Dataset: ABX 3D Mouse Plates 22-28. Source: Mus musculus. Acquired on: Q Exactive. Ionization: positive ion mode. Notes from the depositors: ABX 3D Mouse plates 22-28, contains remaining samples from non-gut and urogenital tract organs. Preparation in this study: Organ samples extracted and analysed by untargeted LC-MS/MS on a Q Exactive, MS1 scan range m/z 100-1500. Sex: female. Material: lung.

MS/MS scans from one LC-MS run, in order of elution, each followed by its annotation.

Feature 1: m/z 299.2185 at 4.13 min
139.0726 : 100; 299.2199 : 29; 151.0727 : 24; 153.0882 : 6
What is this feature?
C13H27N6O2+; most likely C13H26N6O2 as [M+H]+. No structure assigned. Likely class: Triazines.
Candidates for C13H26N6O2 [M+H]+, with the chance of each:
  2-N,4-N-bis(butoxymethyl)-1,3,5-triazine-2,4,6-triamine, CCCCOCNc1nc(N)nc(NCOCCCC)n1, p=42%
  2-N,2-N-bis(butoxymethyl)-1,3,5-triazine-2,4,6-triamine, CCCCOCN(COCCCC)c1nc(N)nc(N)n1, p=22%
  something else, p=36%

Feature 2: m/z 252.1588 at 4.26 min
252.1593 : 100 <precursor>; 111.0805 : 26 <C7H11O+>; 55.0183 : 11 <C3H3O+>; 234.1489 : 5 <C14H20NO2+ (loss of H2O)>; 206.1544 : 5 <C13H20NO+ (loss of CH2O2)>; 115.9637 : 4; 233.8314 : 3; 170.0573 : 3; 53.0581 : 2
Which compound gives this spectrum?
Ion formula C14H22NO3+; adduct and structure open.

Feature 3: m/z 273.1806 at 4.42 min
136.1120 : 100 <C9H14N+>; 196.1331 : 90 <C11H18NO2+ (loss of C2H7NO2)>; 109.1012 : 28 <C8H13+>; 214.1435 : 18 <C11H20NO3+ (loss of C2H5NO)>; 154.1230 : 10 <C9H16NO+>; 119.0858 : 8 <C9H11+>; 134.0965 : 8 <C9H12N+>
Best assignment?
C13H25N2O4+; most likely C13H21NO4 as [M+NH4]+. No structure assigned.

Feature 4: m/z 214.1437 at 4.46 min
154.1227 : 100 <C9H16NO+ (loss of C2H4O2)>; 109.1012 : 63 <C8H13+>; 69.0701 : 35 <C5H9+>; 214.1438 : 22 <precursor>; 111.1169 : 11 <C8H15+>; 84.9599 : 11; 196.1327 : 9 <C11H18NO2+ (loss of H2O)>; 67.0546 : 8 <C5H7+>; 158.9277 : 5; 72.0811 : 5 <C4H10N+>; 176.9384 : 5; 155.1258 : 4
What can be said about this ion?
Ion formula C11H20NO3+; adduct and structure open.

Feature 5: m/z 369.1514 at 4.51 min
107.0855 : 100 <C8H11+>; 369.1521 : 98 <precursor>; 309.1303 : 60 <C14H22NaO6+ (loss of C2H4O2)>; 79.0544 : 57 <C6H7+>; 249.1102 : 7 <C12H18NaO4+>; 83.0106 : 5 <C2H4NaO2+>
Annotation?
C16H26NaO8+; most likely C16H26O8 as [M+Na]+. No structure assigned. Likely class: Carboxylic acids and derivatives.
Candidates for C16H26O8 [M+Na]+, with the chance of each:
  3,6,8-triacetyloxyoctyl acetate, CC(=O)OCCC(CCC(CCOC(C)=O)OC(C)=O)OC(C)=O, p=36%
  [6-acetyloxy-2,5-bis(acetyloxymethyl)hexyl] acetate, CC(=O)OCC(CCC(COC(C)=O)COC(C)=O)COC(C)=O, p=7%
  (3,5,6-triacetyloxy-2-methylheptyl) acetate, CC(=O)OCC(C)C(CC(OC(C)=O)C(C)OC(C)=O)OC(C)=O, p=6%
  something else, p=51%

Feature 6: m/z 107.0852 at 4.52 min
79.0544 : 100 <C6H7+ (loss of C2H4)>; 91.0542 : 77 <C7H7+ (loss of CH4)>; 85.0069 : 49; 107.0855 : 35 <precursor>; 105.0699 : 24; 71.9296 : 14; 67.0546 : 13 <C5H7+ (loss of C3H4)>; 89.9399 : 12; 53.0390 : 10 <C4H5+ (loss of C4H6)>; 65.0388 : 5 <C5H5+ (loss of C3H6)>; 94.0118 : 4
Best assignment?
Ion formula C8H11+; adduct and structure open.
Candidates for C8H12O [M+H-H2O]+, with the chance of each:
  2,5-dimethylcyclohexa-2,4-dien-1-ol, CC1=CC=C(C)C(O)C1, p=7%
  1,5-dimethylcyclohexa-2,4-dien-1-ol, CC1=CC=CC(C)(O)C1, p=6%
  1,4-dimethylcyclohexa-2,4-dien-1-ol, CC1=CCC(C)(O)C=C1, p=5%
  something else, p=82%

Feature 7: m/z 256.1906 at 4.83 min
256.1906 : 100 <precursor>; 136.1121 : 72 <C9H14N+>; 238.1803 : 67 <C14H24NO2+ (loss of H2O)>; 109.1012 : 35 <C8H13+>; 233.8999 : 29; 165.0914 : 26; 137.0966 : 20 <C9H13O+>; 232.9283 : 20; 182.1175 : 17 <C10H16NO2+ (loss of C4H10O)>; 183.1024 : 16 <C10H15O3+ (loss of C4H11N)>; 115.9648 : 8; 84.9600 : 8; 239.1848 : 6; 119.0859 : 6 <C9H11+>; 57.0704 : 6 <C4H9+>; 164.1075 : 6; 121.1010 : 5 <C9H13+>; 195.1384 : 5 <C12H19O2+ (loss of C2H7NO)>
Identity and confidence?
Ion formula C14H26NO3+; adduct and structure open.

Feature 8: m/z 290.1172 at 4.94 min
105.0336 : 100 <C7H5O+>; 72.0812 : 36; 290.1170 : 13 <precursor>; 164.1440 : 5; 159.1165 : 4
Which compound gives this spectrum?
Best ion formula, uncertain: C19H16NO2+.

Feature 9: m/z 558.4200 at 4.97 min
59.0497 : 100 <C3H7O+>; 104.1071 : 56; 117.0908 : 51 <C6H13O2+>; 499.2440 : 19; 175.1328 : 11 <C9H19O3+>; 86.0966 : 8; 57.0339 : 6 <C3H5O+>; 527.2801 : 6; 472.9179 : 6; 146.9823 : 5; 438.2948 : 5; 79.0982 : 5; 80.9754 : 5
Which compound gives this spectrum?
Ion formula C27H60NO10+; adduct and structure open.

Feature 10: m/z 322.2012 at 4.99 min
220.1700 : 100 <C14H22NO+>; 139.0754 : 51 <C8H11O2+>; 178.1591 : 45 <C12H20N+>; 262.1795 : 21 <C16H24NO2+ (loss of C2H4O2)>; 322.2022 : 17 <precursor>; 97.0648 : 15 <C6H9O+>; 119.0856 : 15 <C9H11+>; 161.1325 : 13 <C12H17+>; 109.0645 : 7 <C7H9O+>; 95.0854 : 6 <C7H11+>; 162.1274 : 6 <C11H16N+>; 135.0800 : 5 <C9H11O+>; 137.0959 : 5 <C9H13O+>; 113.0599 : 5 <C6H9O2+>; 135.1173 : 5 <C10H15+>; 150.0913 : 5 <C9H12NO+>; 133.1006 : 5 <C10H13+>; 202.1593 : 5 <C14H20N+>
Best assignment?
Best ion formula, uncertain: C18H28NO4+.

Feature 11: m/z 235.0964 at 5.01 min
105.0335 : 100 <C7H5O+>; 71.0495 : 19 <C4H7O+>; 193.0862 : 8 <C11H13O3+ (loss of C2H2O)>; 194.0480 : 8; 153.9947 : 4
Best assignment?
Ion formula C13H15O4+; adduct and structure open.

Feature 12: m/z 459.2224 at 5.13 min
159.1170 : 100 <C12H15+>; 131.0856 : 41 <C10H11+>; 117.0700 : 35 <C9H9+>; 67.0546 : 16 <C5H7+>; 79.0544 : 13 <C6H7+>; 105.0701 : 11 <C8H9+>; 91.0545 : 10 <C7H7+>; 81.0701 : 8 <C6H9+>; 93.0700 : 7 <C7H9+>; 145.1017 : 6 <C11H13+>; 160.1203 : 6
Which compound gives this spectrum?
Best ion formula, uncertain: C22H35O10+.

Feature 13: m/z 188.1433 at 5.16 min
188.1435 : 100 <precursor>; 105.0700 : 98 <C8H9+ (loss of C5H9N)>; 109.1012 : 29 <C8H13+ (loss of C5H5N)>; 67.0546 : 25 <C5H7+>; 91.0543 : 21 <C7H7+ (loss of C6H11N)>; 119.0860 : 15 <C9H11+ (loss of C4H7N)>; 106.0777 : 12 <C8H10+•>; 88.0216 : 10; 159.1043 : 9; 143.0854 : 8 <C11H11+ (loss of C2H7N)>; 110.1046 : 5; 129.0697 : 4 <C10H9+ (loss of C3H9N)>; 83.0857 : 4 <C6H11+>
Annotation?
Ion formula C13H18N+; adduct and structure open. Likely class: Benzene and substituted derivatives.

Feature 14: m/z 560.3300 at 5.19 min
184.0735 : 100; 104.1071 : 97 <C5H14NO+>; 86.0964 : 26 <C5H12N+>; 60.0811 : 6 <C3H10N+>; 272.3039 : 6; 457.9827 : 5; 263.2945 : 5
What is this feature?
Ion formula C26H52NNaO8P+; adduct and structure open. Likely class: Glycerophospholipids. This ion alone may not settle the call.

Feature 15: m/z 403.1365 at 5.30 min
105.0336 : 100 <C7H5O+>; 79.0544 : 67 <C6H7+>; 403.1356 : 45 <precursor>; 281.0994 : 42 <C12H18NaO6+>; 230.1386 : 38; 174.0764 : 19; 286.2013 : 18; 321.1338 : 13 <C17H21O6+ (loss of C2H3NaO2)>; 343.1149 : 8 <C17H20NaO6+ (loss of C2H4O2)>; 342.2662 : 6; 287.2047 : 5; 201.0908 : 5 <C13H13O2+>
What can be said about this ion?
C19H24NaO8+; most likely C19H24O8 as [M+Na]+. No structure assigned.
Candidates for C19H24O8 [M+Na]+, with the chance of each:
  CC(=O)OCC(CCOC(=O)c1ccccc1)(COC(C)=O)COC(C)=O (in silico), p=13%
  COC(C=CC(OC(C)=O)C(COC(C)=O)OC(=O)c1ccccc1)OC, p=3%
  something else, p=84%

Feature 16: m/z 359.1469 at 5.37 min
359.1475 : 100 <precursor>; 157.1012 : 37 <C12H13+>; 129.0701 : 36 <C10H9+>; 299.1255 : 29 <C16H20NaO4+ (loss of C2H4O2)>; 91.0543 : 22 <C7H7+>; 117.9598 : 10; 285.0877 : 6; 183.8231 : 5; 351.9499 : 5; 285.8185 : 5; 291.0035 : 4
Which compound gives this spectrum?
C18H24NaO6+; most likely C18H24O6 as [M+Na]+. No structure assigned.
Candidates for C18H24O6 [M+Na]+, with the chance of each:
  CC(=O)OCC(CCc1ccccc1)(COC(C)=O)COC(C)=O (in silico), p=7%
  [(3R,4S,6R)-4,6-diacetyloxy-6-phenylhexan-3-yl] acetate, CCC(OC(C)=O)C(CC(OC(C)=O)c1ccccc1)OC(C)=O, p=5%
  CC(=O)OC(C)c1cc(C(C)OC(C)=O)cc(C(C)OC(C)=O)c1, p=4%
  something else, p=84%

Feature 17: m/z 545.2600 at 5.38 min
185.1327 : 100; 129.0701 : 32; 143.0858 : 29; 157.1021 : 19; 81.0701 : 14 <C6H9+>; 93.0701 : 13; 105.0699 : 13 <C8H9+>; 214.1596 : 11; 91.0543 : 11 <C7H7+>; 131.0852 : 10 <C10H11+>; 79.0546 : 9; 245.1528 : 9 <C16H21O2+>; 186.1357 : 8; 459.0032 : 7; 67.0547 : 7 <C5H7+>; 145.0999 : 7; 107.0859 : 6; 367.9610 : 6
Annotation?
Ion C33H35F2N2O3+; neutral C33H34F2N2O3, RDBE 17; structure open.

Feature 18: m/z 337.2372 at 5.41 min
245.1899 : 100 <C17H25O+ (loss of C3H8O3)>; 161.1327 : 65 <C12H17+>; 227.1798 : 61 <C17H23+>; 203.1797 : 55 <C15H23+>; 133.1017 : 48 <C10H13+>; 119.0857 : 43 <C9H11+>; 147.1168 : 38 <C11H15+>; 171.1176 : 35 <C13H15+>; 217.1954 : 35 <C16H25+>; 91.0544 : 28 <C7H7+>; 337.2357 : 27 <precursor>; 105.0700 : 25 <C8H9+>; 157.1018 : 21 <C12H13+>; 67.0548 : 19 <C5H7+>; 145.1015 : 19 <C11H13+>; 185.1323 : 17 <C14H17+>; 93.0699 : 17 <C7H9+>; 95.0855 : 16 <C7H11+>
Annotation?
Ion formula C20H33O4+; adduct and structure open.

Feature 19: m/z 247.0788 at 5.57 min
155.0164 : 100 <C7H7O2S+ (loss of C7H8)>; 247.0785 : 69 <precursor>; 91.0544 : 37 <C7H7+>; 109.0651 : 34 <C7H9O+>; 119.0604 : 30; 65.0391 : 20 <C5H5+>; 135.0807 : 18 <C9H11O+>; 67.0547 : 15 <C5H7+>; 124.0869 : 13; 107.0856 : 6 <C8H11+>; 169.0533 : 5; 95.0493 : 4 <C6H7O+>; 117.9597 : 4
What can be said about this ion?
Ion formula C14H15O2S+; adduct and structure open. Likely class: Benzene and substituted derivatives.

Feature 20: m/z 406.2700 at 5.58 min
262.1915 : 100 <C15H24N3O+>; 235.1808 : 29 <C14H23N2O+>; 280.2016 : 17 <C15H26N3O2+>; 322.2120 : 14 <C17H28N3O3+ (loss of C5H8O)>; 346.2501 : 13 <C20H32N3O2+ (loss of C2H4O2)>; 364.2603 : 11 <C20H34N3O3+ (loss of C2H2O)>; 406.2703 : 9 <precursor>; 263.1973 : 8; 129.0547 : 7 <C6H9O3+>; 319.2371 : 6 <C19H31N2O2+ (loss of C3H5NO2)>; 218.1544 : 6 <C14H20NO+>; 105.0701 : 6 <C8H9+>; 153.1025 : 6 <C8H13N2O+>
Which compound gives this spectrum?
Ion formula C22H36N3O4+; adduct and structure open.

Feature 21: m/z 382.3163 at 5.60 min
59.0496 : 100 <C3H7O+>; 173.1539 : 21 <C10H21O2+>; 115.1119 : 14 <C7H15O+>; 57.0704 : 10 <C4H9+>; 117.0907 : 9 <C6H13O2+>
Best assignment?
C19H44NO6+; most likely C19H40O6 as [M+NH4]+. No structure assigned.
Candidates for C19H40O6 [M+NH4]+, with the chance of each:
  5,8,11,14-tetramethyl-4,7,10,13,16-pentaoxaicosan-2-ol, CCCCOCC(C)OCC(C)OCC(C)OCC(C)OCC(C)O, p=21%
  CCCCOC(C)COC(C)COC(C)COC(C)COC(C)CO, p=10%
  CC(C)COC(C)COC(C)COC(C)COC(C)COC(C)CO, p=6%
  something else, p=63%

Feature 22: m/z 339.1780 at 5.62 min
339.1778 : 100 <precursor>; 227.0529 : 98 <C8H12NaO6+>; 169.0106 : 10 <C5H6NaO5+>; 281.1374 : 9; 209.0426 : 7 <C8H10NaO5+>; 291.0445 : 6; 228.0565 : 6; 81.0696 : 5 <C6H9+>; 232.0249 : 5; 205.8757 : 4; 180.1495 : 4
Best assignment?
C16H28NaO6+; most likely C16H28O6 as [M+Na]+. No structure assigned.

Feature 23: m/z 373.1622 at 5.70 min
373.1624 : 100 <precursor>; 129.0698 : 33 <C10H9+>; 313.1413 : 26 <C17H22NaO4+ (loss of C2H4O2)>; 171.1171 : 23 <C13H15+>; 67.0546 : 17 <C5H7+>; 117.0698 : 11 <C9H9+>; 91.0545 : 9 <C7H7+>; 143.0858 : 7 <C11H11+>; 105.0696 : 2 <C8H9+>; 190.0103 : 2; 130.0740 : 2; 71.8763 : 2
Identity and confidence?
C19H26NaO6+; most likely C19H26O6 as [M+Na]+. No structure assigned.

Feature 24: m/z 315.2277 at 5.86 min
182.1176 : 100 <C10H16NO2+>; 136.1120 : 52 <C9H14N+>; 200.1283 : 42 <C10H18NO3+>; 256.1902 : 32 <C14H26NO3+ (loss of C2H5NO)>; 115.9640 : 27; 155.1063 : 24 <C9H15O2+>; 164.1068 : 23 <C10H14NO+>; 109.1015 : 9 <C8H13+>; 137.0965 : 9 <C9H13O+>; 121.1013 : 8 <C9H13+>; 315.2315 : 7 <precursor>; 117.0693 : 6 <C9H9+>; 233.2840 : 5; 84.9595 : 5; 60.9275 : 4
Annotation?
Ion formula C16H31N2O4+; adduct and structure open.

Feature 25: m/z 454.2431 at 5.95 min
93.0699 : 100 <C7H9+>; 197.1328 : 87 <C15H17+>; 117.0702 : 68 <C9H9+>; 141.0704 : 50 <C11H9+>; 282.2788 : 35; 91.0543 : 35 <C7H7+>; 155.0850 : 33 <C12H11+>; 169.1014 : 33 <C13H13+>; 312.2606 : 31; 129.0698 : 29 <C10H9+>; 105.0698 : 12 <C8H9+>; 317.1759 : 12 <C19H25O4+>; 119.0854 : 11 <C9H11+>; 131.0857 : 10 <C10H11+>; 335.1885 : 10; 155.0100 : 9; 393.2385 : 9; 67.0546 : 9 <C5H7+>
Identity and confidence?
C23H36NO8+; most likely C23H32O8 as [M+NH4]+. No structure assigned.

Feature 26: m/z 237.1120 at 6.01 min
209.1172 : 100 <C12H17O3+ (loss of CO)>; 111.0440 : 27 <C6H7O2+>; 153.0547 : 22 <C8H9O3+ (loss of C5H8O)>; 191.1067 : 20 <C12H15O2+ (loss of CH2O2)>; 57.0704 : 17 <C4H9+>; 237.1123 : 14 <precursor>; 181.0494 : 12 <C9H9O4+ (loss of C4H8)>; 181.1224 : 9 <C11H17O2+ (loss of C2O2)>; 210.1209 : 7; 125.0600 : 6 <C7H9O2+>; 163.1119 : 5 <C11H15O+ (loss of C2H2O3)>; 213.9229 : 5; 83.0493 : 5 <C5H7O+>; 135.0440 : 4 <C8H7O2+>
Annotation?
Ion formula C13H17O4+; adduct and structure open.

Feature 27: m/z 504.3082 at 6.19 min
363.2897 : 100 <C23H39O3+>; 62.0605 : 62 <C2H8NO+>; 95.0857 : 28 <C7H11+>; 81.0701 : 26 <C6H9+>; 104.1070 : 23 <C5H14NO+>; 93.0700 : 22 <C7H9+>; 88.0394 : 20 <C3H6NO2+>; 67.0546 : 19 <C5H7+>; 184.0733 : 16 <C5H15NO4P+>; 332.2950 : 15 <C22H38NO+>; 109.1012 : 13 <C8H13+>; 364.2929 : 11; 91.0544 : 11 <C7H7+>; 79.0545 : 11 <C6H7+>; 69.0702 : 10 <C5H9+>; 105.0700 : 10 <C8H9+>; 55.0547 : 9 <C4H7+>; 107.0857 : 9 <C8H11+>
Annotation?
Ion formula C25H47NO7P+; adduct and structure open. Likely class: Glycerophospholipids.

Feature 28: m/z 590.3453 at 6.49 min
137.0598 : 100 <C8H9O2+>; 449.3248 : 81 <C27H45O5+>; 79.0544 : 25 <C6H7+>; 109.0648 : 24 <C7H9O+>; 57.0703 : 23 <C4H9+>; 71.0858 : 21 <C5H11+>; 95.0855 : 20 <C7H11+>; 85.1010 : 15 <C6H13+>; 313.2754 : 13 <C22H35N+•>; 450.3271 : 8; 81.0336 : 8 <C5H5O+>; 81.0699 : 8 <C6H9+>; 83.0856 : 6 <C6H11+>; 211.0965 : 6 <C11H15O4+>; 91.0542 : 5 <C7H7+>; 341.1576 : 5; 69.0700 : 5 <C5H9+>; 542.9861 : 4
What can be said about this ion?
C29H53NO9P+; most likely C29H52NO9P as [M+H]+. No structure assigned. Likely class: Glycerophospholipids.
Candidates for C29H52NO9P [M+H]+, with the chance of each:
  CCCCCCCCCCCCCCCC(=O)OCC(COP(=O)(O)OCCN)OC(=O)CCCc1ccco1 (in silico), p=17%
  something else, p=83%

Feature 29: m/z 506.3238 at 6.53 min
365.3047 : 100 <C23H41O3+>; 88.0393 : 100 <C3H6NO2+>; 62.0604 : 47 <C2H8NO+>; 104.1069 : 40 <C5H14NO+>; 155.0098 : 37 <C3H8O5P+>; 86.0965 : 34 <C5H12N+>; 95.0856 : 30 <C7H11+>; 81.0701 : 23 <C6H9+>; 67.0546 : 21 <C5H7+>; 109.1007 : 19 <C8H13+>; 125.0000 : 13 <C2H6O4P+>; 69.0702 : 12 <C5H9+>; 121.1017 : 9 <C9H13+>; 93.0701 : 8 <C7H9+>; 123.1165 : 7 <C9H15+>; 107.0859 : 7 <C8H11+>; 366.3103 : 7; 184.0732 : 6 <C5H15NO4P+>
What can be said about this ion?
Ion formula C25H49NO7P+; adduct and structure open. Likely class: Glycerophospholipids.
